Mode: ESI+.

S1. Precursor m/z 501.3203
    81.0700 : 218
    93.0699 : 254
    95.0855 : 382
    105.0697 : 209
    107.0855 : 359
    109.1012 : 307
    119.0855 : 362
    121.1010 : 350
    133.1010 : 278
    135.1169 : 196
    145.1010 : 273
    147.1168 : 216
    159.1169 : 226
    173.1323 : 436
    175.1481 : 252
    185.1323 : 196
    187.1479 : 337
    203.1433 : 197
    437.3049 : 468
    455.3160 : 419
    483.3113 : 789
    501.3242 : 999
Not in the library, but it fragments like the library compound (CC1(C(=O)O)CCC2(C)CCC3(C)C(=C2C1)CC(=O)C1C2(C)CCC(=O)C(C)(C)C2CCC13C) offset by +31.9898 = +O2. That gives C30H44O6 ([M+H]+). The scaffold is a hypothesis. RT = 4.5 min.
Peak assignments: m/z 81.0700 C6H9+; m/z 93.0699 C7H9+; m/z 95.0855 C7H11+; m/z 105.0697 C8H9+; m/z 107.0855 C8H11+; m/z 109.1012 C8H13+; m/z 119.0855 C9H11+; m/z 175.1481 C13H19+; m/z 187.1479 C14H19+; m/z 455.3160 C29H43O4+ (loss of CH2O2); m/z 483.3113 C30H43O5+ (loss of H2O); m/z 501.3242 precursor

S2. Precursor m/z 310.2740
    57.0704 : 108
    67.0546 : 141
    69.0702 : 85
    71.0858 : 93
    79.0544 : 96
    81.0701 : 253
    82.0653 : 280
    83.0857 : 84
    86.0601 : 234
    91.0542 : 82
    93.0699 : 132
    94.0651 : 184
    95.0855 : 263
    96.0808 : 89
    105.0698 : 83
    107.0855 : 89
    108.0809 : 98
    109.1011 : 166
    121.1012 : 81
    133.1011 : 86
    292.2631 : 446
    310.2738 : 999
Ion formula C19H36NO2+; adduct and structure open. (p = 0.99). RT = 4.5 min.
Peak assignments: m/z 57.0704 C4H9+; m/z 67.0546 C5H7+; m/z 69.0702 C5H9+; m/z 71.0858 C5H11+; m/z 79.0544 C6H7+; m/z 81.0701 C6H9+; m/z 82.0653 C5H8N+; m/z 83.0857 C6H11+; m/z 86.0601 C4H8NO+; m/z 91.0542 C7H7+; m/z 93.0699 C7H9+; m/z 94.0651 C6H8N+; m/z 95.0855 C7H11+; m/z 96.0808 C6H10N+; m/z 105.0698 C8H9+; m/z 107.0855 C8H11+; m/z 108.0809 C7H10N+; m/z 109.1011 C8H13+; m/z 292.2631 C19H34NO+ (loss of H2O); m/z 310.2738 precursor

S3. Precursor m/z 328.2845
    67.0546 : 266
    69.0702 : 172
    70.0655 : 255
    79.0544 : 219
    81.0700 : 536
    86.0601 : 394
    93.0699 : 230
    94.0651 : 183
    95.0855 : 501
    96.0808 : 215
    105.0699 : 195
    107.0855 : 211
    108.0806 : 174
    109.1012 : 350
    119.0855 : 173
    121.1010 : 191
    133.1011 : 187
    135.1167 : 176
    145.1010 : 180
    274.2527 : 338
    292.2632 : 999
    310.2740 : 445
Ion C19H38NO3+, likely [M+H]+ of C19H37NO3; structure open. (p = 0.89). RT = 4.4 min.
Peak assignments: m/z 67.0546 C5H7+; m/z 69.0702 C5H9+; m/z 70.0655 C4H8N+; m/z 79.0544 C6H7+; m/z 81.0700 C6H9+; m/z 86.0601 C4H8NO+; m/z 93.0699 C7H9+; m/z 94.0651 C6H8N+; m/z 95.0855 C7H11+; m/z 96.0808 C6H10N+; m/z 105.0699 C8H9+; m/z 107.0855 C8H11+; m/z 108.0806 C7H10N+; m/z 109.1012 C8H13+; m/z 119.0855 C9H11+; m/z 274.2527 C19H32N+ (loss of 3 H2O); m/z 292.2632 C19H34NO+ (loss of 2 H2O); m/z 310.2740 C19H36NO2+ (loss of H2O)

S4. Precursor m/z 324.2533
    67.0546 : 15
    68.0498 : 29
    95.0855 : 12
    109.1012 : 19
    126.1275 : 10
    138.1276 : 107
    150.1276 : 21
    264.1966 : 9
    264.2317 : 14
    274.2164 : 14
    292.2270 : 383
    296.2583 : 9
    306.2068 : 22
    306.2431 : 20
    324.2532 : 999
Ion formula C19H34NO3+; adduct and structure open. (p = 1.00). RT = 4.5 min.
Peak assignments: m/z 68.0498 C4H6N+; m/z 109.1012 C8H13+; m/z 138.1276 C9H16N+; m/z 150.1276 C10H16N+; m/z 292.2270 C18H30NO2+ (loss of CH4O); m/z 306.2431 C19H32NO2+ (loss of H2O); m/z 324.2532 precursor

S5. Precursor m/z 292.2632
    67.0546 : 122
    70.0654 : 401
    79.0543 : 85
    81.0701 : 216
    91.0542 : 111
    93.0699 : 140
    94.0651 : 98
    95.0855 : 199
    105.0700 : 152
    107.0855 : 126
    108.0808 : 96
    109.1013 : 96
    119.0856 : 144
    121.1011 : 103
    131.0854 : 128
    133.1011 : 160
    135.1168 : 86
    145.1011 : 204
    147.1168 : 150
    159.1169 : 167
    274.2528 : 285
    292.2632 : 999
Ion formula C19H34NO+; adduct and structure open. (p = 0.97) Co-elutes with S2, which gives this ion as a fragment: possibly formed in the source. RT = 4.4 min.
Peak assignments: m/z 67.0546 C5H7+; m/z 70.0654 C4H8N+; m/z 79.0543 C6H7+; m/z 81.0701 C6H9+; m/z 91.0542 C7H7+; m/z 93.0699 C7H9+; m/z 94.0651 C6H8N+; m/z 95.0855 C7H11+; m/z 105.0700 C8H9+; m/z 107.0855 C8H11+; m/z 108.0808 C7H10N+; m/z 109.1013 C8H13+; m/z 119.0856 C9H11+; m/z 274.2528 C19H32N+ (loss of H2O); m/z 292.2632 precursor

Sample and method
Source given for the study: environmental samples
Mass spectrometer: Q Exactive
Preparation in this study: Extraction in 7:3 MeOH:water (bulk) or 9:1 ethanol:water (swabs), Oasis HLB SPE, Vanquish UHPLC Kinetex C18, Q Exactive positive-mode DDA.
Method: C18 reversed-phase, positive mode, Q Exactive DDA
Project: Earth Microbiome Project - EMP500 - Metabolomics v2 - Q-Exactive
